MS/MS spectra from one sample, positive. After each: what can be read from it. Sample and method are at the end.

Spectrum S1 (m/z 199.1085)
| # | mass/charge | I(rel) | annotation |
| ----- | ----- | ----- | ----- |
| 1 | 81.0338 | 0.11 | C5H5O+ |
| 2 | 95.0129 | 0.17 | C5H3O2+ |
| 3 | 121.0285 | 0.17 | C7H5O2+ (C2H10N2O lost) |
| 4 | 121.0761 | 0.35 | C7H9N2+ (C2H6O3 lost) |
| 5 | 125.0235 | 1.00 | C6H5O3+ (C3H10N2 lost) |
| 6 | 135.0805 | 0.14 |  |
| 7 | 135.0917 | 0.25 | C8H11N2+ (CH2O2 + H2O lost) |
| 8 | 140.0707 | 0.36 | C7H10NO2+ (C2H5NO lost) |
| 9 | 152.0707 | 0.29 | C8H10NO2+ (CH5NO lost) |
| 10 | 154.0864 | 0.54 | C8H12NO2+ (CH3NO lost) |
| 11 | 157.0974 | 0.15 | C7H13N2O2+ (C2H2O lost) |
| 12 | 163.0869 | 0.70 | C9H11N2O+ (2 H2O lost) |
| 13 | 171.0880 | 0.17 |  |
| 14 | 180.0656 | 0.16 |  |
| 15 | 181.0977 | 0.47 | C9H13N2O2+ (H2O lost) |
| 16 | 182.0451 | 0.14 |  |
| 17 | 182.0813 | 0.31 | C9H12NO3+ (NH3 lost) |
| 18 | 199.1082 | 0.66 | precursor |
-> Likely formula C9H14N2O3 ([M+H]+, ion C9H15N2O3+). Retention 0.6 min.

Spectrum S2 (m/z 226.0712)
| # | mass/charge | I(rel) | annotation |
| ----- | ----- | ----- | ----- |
| 1 | 140.0709 | 0.04 | C7H10NO2+ (C3H2O3 lost) |
| 2 | 151.0394 | 1.00 | C8H7O3+ (C2H5NO2 lost) |
| 3 | 152.0428 | 0.03 |  |
| 4 | 180.1022 | 0.03 |  |
| 5 | 183.0479 | 0.02 |  |
| 6 | 203.0228 | 0.03 |  |
| 7 | 208.0974 | 0.04 |  |
-> The ion is C10H12NO5+. Likely class: Carboxylic acids and derivatives. Retention 0.8 min.

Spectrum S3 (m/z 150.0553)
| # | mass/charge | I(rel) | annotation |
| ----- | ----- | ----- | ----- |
| 1 | 80.0498 | 0.12 | C5H6N+ (C3H2O2 lost) |
| 2 | 91.0544 | 0.04 |  |
| 3 | 95.0493 | 0.02 | C6H7O+ (C2HNO lost) |
| 4 | 104.0495 | 0.02 | C7H6N+ (CH2O2 lost) |
| 5 | 119.0494 | 0.03 |  |
| 6 | 122.0195 | 0.03 |  |
| 7 | 122.0602 | 0.03 | C7H8NO+ (CO lost) |
| 8 | 123.0807 | 0.02 |  |
| 9 | 132.0446 | 1.00 | C8H6NO+ (H2O lost) |
| 10 | 133.0481 | 0.05 |  |
| 11 | 141.0547 | 0.03 |  |
| 12 | 150.0553 | 0.15 | precursor |
-> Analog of 4-Aminophenylacetic acid (Nc1ccc(CC(=O)O)cc1); mass difference -2.0157, -H2. So [M+H]+ of C8H7NO2. The link is tentative. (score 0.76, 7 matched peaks). Retention 1.0 min.

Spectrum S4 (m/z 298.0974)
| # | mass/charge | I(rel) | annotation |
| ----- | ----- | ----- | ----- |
| 1 | 61.0112 | 0.04 | C2H5S+ |
| 2 | 85.0287 | 0.09 |  |
| 3 | 97.0286 | 0.02 | C5H5O2+ |
| 4 | 136.0620 | 1.00 | C5H6N5+ protonated adenine |
| 5 | 137.0591 | 0.12 |  |
| 6 | 145.0319 | 0.02 | C6H9O2S+ |
| 7 | 155.0706 | 0.05 |  |
| 8 | 163.0428 | 0.02 | C6H11O3S+ (piece *C1OC(CSC)C(O)C1O) |
| 9 | 181.0727 | 0.02 |  |
| 10 | 298.0970 | 0.04 | precursor |
-> 5'-methylthioadenosine, C11H15N5O3S, [M+H]+, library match (level 2). SMILES n1cn(C2OC(CSC)C(O)C2O)c2ncnc(N)c12. Compound class: 5-deoxyribonucleosides. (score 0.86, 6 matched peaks). Retention 1.1 min.

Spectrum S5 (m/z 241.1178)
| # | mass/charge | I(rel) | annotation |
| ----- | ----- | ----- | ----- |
| 1 | 70.0656 | 0.51 | C4H8N+ |
| 2 | 84.0447 | 0.61 | C4H6NO+ |
| 3 | 86.0967 | 0.14 | C5H12N+ |
| 4 | 95.0493 | 0.11 | C6H7O+ |
| 5 | 121.0648 | 0.09 | C8H9O+ |
| 6 | 130.0501 | 0.22 | C5H8NO3+ |
| 7 | 130.0865 | 1.00 | C6H12NO2+ |
| 8 | 137.0599 | 0.08 | C8H9O2+ |
| 9 | 162.0552 | 0.15 | C9H8NO2+ (C2H9NO2 lost) |
| 10 | 177.1041 | 0.09 |  |
| 11 | 181.0991 | 0.25 |  |
| 12 | 195.1149 | 0.10 |  |
| 13 | 197.1286 | 0.11 | C10H17N2O2+ (CO2 lost) |
| 14 | 209.0922 | 0.21 | C10H13N2O3+ (CH4O lost) |
| 15 | 222.1132 | 0.09 |  |
| 16 | 223.1083 | 0.18 | C11H15N2O3+ (H2O lost) |
| 17 | 223.1441 | 0.09 |  |
| 18 | 225.1236 | 0.09 |  |
-> The ion is C11H17N2O4+. Retention 1.2 min.
Chance of each structure for C11H16N2O4 [M+H]+: COC(=O)C1CCCN1C(=O)C1CCC(=O)N1 (in silico) (13%); none of these (87%)

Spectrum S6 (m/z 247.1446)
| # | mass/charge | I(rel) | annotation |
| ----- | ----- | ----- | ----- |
| 1 | 56.0501 | 0.03 |  |
| 2 | 60.0813 | 0.52 | C3H10N+ |
| 3 | 84.0447 | 0.27 | C4H6NO+ |
| 4 | 85.0287 | 0.13 | C4H5O2+ |
| 5 | 91.0544 | 0.64 | C7H7+ |
| 6 | 92.0577 | 0.03 |  |
| 7 | 102.0550 | 0.03 |  |
| 8 | 118.0653 | 0.03 |  |
| 9 | 129.0660 | 0.47 | C5H9N2O2+ |
| 10 | 130.0501 | 0.11 |  |
| 11 | 134.0602 | 0.03 |  |
| 12 | 136.0759 | 0.16 | C8H10NO+ |
| 13 | 144.0810 | 0.07 | C10H10N+ |
| 14 | 146.0603 | 0.43 | C9H8NO+ |
| 15 | 187.0981 | 0.03 |  |
| 16 | 188.0709 | 1.00 | C11H10NO2+ (C3H9N lost) |
| 17 | 189.0743 | 0.05 |  |
| 18 | 247.1446 | 0.04 | precursor |
-> The ion is C14H19N2O2+. Retention 1.3 min.

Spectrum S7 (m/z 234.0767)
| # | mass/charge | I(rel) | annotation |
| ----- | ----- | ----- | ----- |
| 1 | 74.0604 | 0.05 |  |
| 2 | 81.0338 | 0.34 | C5H5O+ |
| 3 | 91.0545 | 0.07 | C7H7+ |
| 4 | 105.0339 | 0.05 | C7H5O+ |
| 5 | 109.0525 | 0.25 | C6H7NO+• |
| 6 | 109.0643 | 0.05 | C7H9O+ |
| 7 | 137.0600 | 0.09 | C8H9O2+ (C4H3NO2 lost) |
| 8 | 146.0600 | 0.05 | C9H8NO+ (C3H4O3 lost) |
| 9 | 153.0554 | 0.06 | C8H9O3+ (C4H3NO lost) |
| 10 | 153.0911 | 0.04 |  |
| 11 | 175.0756 | 0.04 | C11H11O2+ (CHNO2 lost) |
| 12 | 177.0552 | 0.04 | C10H9O3+ (C2H3NO lost) |
| 13 | 188.0710 | 0.10 | C11H10NO2+ (CH2O2 lost) |
| 14 | 190.0865 | 0.12 | C11H12NO2+ (CO2 lost) |
| 15 | 199.0974 | 0.05 |  |
| 16 | 216.0662 | 0.15 | C12H10NO3+ (H2O lost) |
| 17 | 216.0992 | 0.05 |  |
| 18 | 234.0766 | 1.00 | precursor |
-> Likely formula C12H11NO4 ([M+H]+, ion C12H12NO4+). Retention 1.4 min.
Chance of each structure for C12H11NO4 [M+H]+: O=C(O)c1cccc(O)c1NCc1ccco1 (28%); none of these (72%)

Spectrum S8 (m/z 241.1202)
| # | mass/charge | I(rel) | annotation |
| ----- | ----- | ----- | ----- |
| 1 | 70.0656 | 0.61 | C4H8N+ |
| 2 | 84.0447 | 0.52 | C4H6NO+ |
| 3 | 84.0811 | 0.04 | C5H10N+ |
| 4 | 95.0493 | 0.06 | C6H7O+ |
| 5 | 103.0755 | 0.08 | C5H11O2+ |
| 6 | 105.0337 | 0.24 | C7H5O+ |
| 7 | 121.0650 | 0.05 | C8H9O+ |
| 8 | 130.0501 | 0.07 | C5H8NO3+ |
| 9 | 130.0865 | 1.00 | C6H12NO2+ |
| 10 | 134.0966 | 0.11 | C9H12N+ |
| 11 | 181.0980 | 0.30 | C9H13N2O2+ (C2H4O2 lost) |
| 12 | 195.1149 | 0.06 |  |
| 13 | 197.1292 | 0.04 | C10H17N2O2+ (CO2 lost) |
| 14 | 209.0926 | 0.33 | C10H13N2O3+ (CH4O lost) |
| 15 | 222.1123 | 0.05 |  |
| 16 | 223.0614 | 0.05 |  |
| 17 | 223.1115 | 0.09 |  |
| 18 | 241.1188 | 0.21 | precursor |
-> The ion is C11H17N2O4+. Likely class: Carboxylic acids and derivatives. Retention 1.4 min.
Chance of each structure for C11H16N2O4 [M+H]+: COC(=O)C1CCCN1C(=O)C1CCC(=O)N1 (in silico) (13%); none of these (87%)

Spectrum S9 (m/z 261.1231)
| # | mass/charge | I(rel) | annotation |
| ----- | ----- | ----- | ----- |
| 1 | 70.0656 | 0.77 | C4H8N+ pyrrolinium (proline/pyrrolidine immonium) |
| 2 | 86.0967 | 0.04 |  |
| 3 | 98.0603 | 0.08 | C5H8NO+ |
| 4 | 105.0337 | 0.03 |  |
| 5 | 107.0493 | 0.30 | C7H7O+ hydroxybenzyl |
| 6 | 113.0711 | 0.04 | C5H9N2O+ |
| 7 | 121.0649 | 0.02 |  |
| 8 | 132.1020 | 0.02 |  |
| 9 | 136.0760 | 0.70 | C8H10NO+ tyrosine immonium |
| 10 | 137.0794 | 0.03 |  |
| 11 | 147.0444 | 0.05 | C9H7O2+ |
| 12 | 154.0741 | 0.07 |  |
| 13 | 155.0818 | 0.16 | C7H11N2O2+ (piece *C1N=C(O)C2CCCN2C1=O) |
| 14 | 188.1073 | 0.04 | C12H14NO+ (C2H3NO2 lost) |
| 15 | 197.1288 | 0.11 |  |
| 16 | 233.1290 | 0.11 | C13H17N2O2+ (CO lost) |
| 17 | 244.0968 | 0.03 |  |
| 18 | 261.1237 | 1.00 | precursor |
-> [M+H]+ of cyclo(tyrosyl-prolyl) (C14H16N2O3); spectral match. OC1=NC(Cc2ccc(O)cc2)C(=O)N2CCCC12. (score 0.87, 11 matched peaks). Retention 1.5 min.

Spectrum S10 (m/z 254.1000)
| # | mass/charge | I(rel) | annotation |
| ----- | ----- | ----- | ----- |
| 1 | 72.0811 | 0.09 | C4H10N+ |
| 2 | 81.0338 | 0.06 | C5H5O+ |
| 3 | 105.0337 | 0.49 | C7H5O+ |
| 4 | 123.0556 | 0.09 |  |
| 5 | 136.0760 | 1.00 | C8H10NO+ |
| 6 | 137.0600 | 0.26 | C8H9O2+ |
| 7 | 165.0549 | 0.10 | C9H9O3+ (CH8NNaO2 lost) |
| 8 | 166.0867 | 0.14 | C9H12NO2+ (CH5NaO3 lost) |
| 9 | 177.0552 | 0.09 | C10H9O3+ (H8NNaO2 lost) |
| 10 | 179.0709 | 0.07 | C10H11O3+ (H6NNaO2 lost) |
| 11 | 182.0813 | 0.06 | C9H12NO3+ (CH5NaO2 lost) |
| 12 | 208.0972 | 0.55 |  |
| 13 | 209.0966 | 0.74 |  |
| 14 | 210.0440 | 0.09 |  |
| 15 | 236.0922 | 0.14 |  |
| 16 | 236.1280 | 0.12 |  |
| 17 | 237.1238 | 0.06 |  |
| 18 | 254.1024 | 0.16 | precursor |
-> The ion is C10H17NNaO5+. This ion alone may not settle the call. Retention 1.5 min.

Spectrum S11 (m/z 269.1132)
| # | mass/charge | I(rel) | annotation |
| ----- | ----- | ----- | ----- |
| 1 | 83.0607 | 0.05 | C4H7N2+ |
| 2 | 84.0447 | 0.30 | C4H6NO+ |
| 3 | 88.0395 | 0.04 |  |
| 4 | 91.0545 | 0.05 | C7H7+ |
| 5 | 95.0493 | 0.94 | C6H7O+ |
| 6 | 95.0857 | 0.03 | C7H11+ |
| 7 | 101.0711 | 0.06 | C4H9N2O+ |
| 8 | 105.0338 | 0.07 |  |
| 9 | 123.0443 | 0.82 | C7H7O2+ |
| 10 | 129.0659 | 0.15 | C5H9N2O2+ |
| 11 | 130.0501 | 1.00 | C5H8NO3+ |
| 12 | 131.0538 | 0.03 |  |
| 13 | 140.0708 | 0.30 | C7H10NO2+ |
| 14 | 147.0766 | 0.12 | C5H11N2O3+ |
| 15 | 206.0817 | 0.07 |  |
| 16 | 224.0503 | 0.03 |  |
| 17 | 252.0866 | 0.05 | C12H14NO5+ (NH3 lost) |
| 18 | 269.1126 | 0.03 | precursor |
-> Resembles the [M+H]+ spectrum of a known compound (CC=CC=CC(=O)NC(CCC(N)=O)C(=O)O, m/z 241.1183); the precursor differs by +CO. Likely C12H16N2O5, observed as [M+H]+. Treat the relationship as a lead only. Retention 1.5 min.

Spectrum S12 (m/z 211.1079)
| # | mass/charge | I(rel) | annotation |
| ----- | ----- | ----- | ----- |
| 1 | 81.0337 | 0.05 | C5H5O+ |
| 2 | 98.0602 | 0.06 | C5H8NO+ |
| 3 | 123.0918 | 0.42 | C7H11N2+ (C3H4O3 lost) |
| 4 | 125.0711 | 0.27 | C6H9N2O+ (C4H6O2 lost) |
| 5 | 133.1011 | 0.05 |  |
| 6 | 135.0440 | 0.06 | C8H7O2+ (C2H8N2O lost) |
| 7 | 137.1074 | 0.04 | C8H13N2+ (C2H2O3 lost) |
| 8 | 147.0917 | 0.22 | C9H11N2+ (CH2O2 + H2O lost) |
| 9 | 151.0757 | 0.04 | C9H11O2+ (CH4N2O lost) |
| 10 | 164.1073 | 0.07 |  |
| 11 | 165.0549 | 0.04 |  |
| 12 | 165.1025 | 1.00 | C9H13N2O+ (CH2O2 lost) |
| 13 | 175.0871 | 0.14 | C10H11N2O+ (2 H2O lost) |
| 14 | 184.0759 | 0.05 |  |
| 15 | 192.1016 | 0.05 |  |
| 16 | 193.0497 | 0.13 |  |
| 17 | 193.0983 | 0.21 | C10H13N2O2+ (H2O lost) |
| 18 | 211.1082 | 0.82 | precursor |
-> Likely formula C10H14N2O3 ([M+H]+, ion C10H15N2O3+). Retention 1.7 min.

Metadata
Species: Homo sapiens
MS platform: Q Exactive
Run details: material: urine; extract: methanol; method: C18 positive ESI, Q Exactive; clinical group: healthy
Study: Amerindians UrbanizationGradient
Repository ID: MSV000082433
